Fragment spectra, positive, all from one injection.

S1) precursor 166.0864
81.0700:5[C6H9+ (C3H3NO2 lost)] 83.0855:4 84.9599:58 93.0701:4 102.9703:15 107.0492:5[C7H7O+ (C2H5NO lost)] 107.0859:7[C8H11+ (CHNO2 lost)] 120.0808:100[C8H10N+ (CH2O2 lost)] 120.9804:6 121.1014:4 149.0230:16 149.0604:5[C9H9O2+ (NH3 lost)] 149.1325:6 166.0866:8[C9H12NO2+ precursor]
Assignment: Likely formula C9H11NO2 ([M+H]+, ion C9H12NO2+). Estimated probability 0.95. Observed at 3.9 min.
Candidates for C9H11NO2 [M+H]+, with the chance of each: Phenylalanine, NC(Cc1ccccc1)C(=O)O, p=40%; something else, p=60%

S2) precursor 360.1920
86.0966:23 128.1069:18[C7H14NO+] 144.0815:3[C10H10N+] 146.0600:16[C9H8NO+] 156.1019:5[C8H14NO2+] 159.0916:16[C10H11N2+] 188.0708:100[C11H10NO2+] 189.0744:3 201.1020:4[C12H13N2O+] 205.0973:28[C11H13N2O2+] 273.7907:5
Assignment: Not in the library, but it fragments like Trp-C5:0 (CCCCC(=O)NC(Cc1c[nH]c2ccccc12)C(=O)O) offset by +71.0371 = +C3H5NO. Ion C19H26N3O4+, neutral C19H25N3O4. The formula is firmer than the structure. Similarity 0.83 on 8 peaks. Observed at 3.9 min.

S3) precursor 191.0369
59.0326:4 69.0468:4 105.9636:4 113.9642:5 149.0236:14 155.0605:4[C10H7N2+ (HCl lost)] 156.0685:11[C10H8N2+•] 164.0263:85[C9H7ClN+ (HCN lost)] 165.0290:5 166.9431:8 168.9402:10 191.0370:100[C10H8ClN2+ precursor]
Assignment: Likely formula C10H7ClN2 ([M+H]+, ion C10H8ClN2+). Estimated probability 0.93. Observed at 3.9 min.
Candidates for C10H7ClN2 [M+H]+, with the chance of each: 4-chloro-2-(isocyanomethyl)-1H-indole, [C-]#[N+]Cc1cc2c(Cl)cccc2[nH]1, p=12%; something else, p=88%

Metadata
Species named by the depositors: Bacteria
Mass spectrometer: Q Exactive
Study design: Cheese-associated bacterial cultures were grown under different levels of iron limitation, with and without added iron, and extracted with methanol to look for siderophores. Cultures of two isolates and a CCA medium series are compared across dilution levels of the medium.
Strain: JB232
Project: Cheese culture extracts 20190516
Tags: cheese, bacteria, siderophore
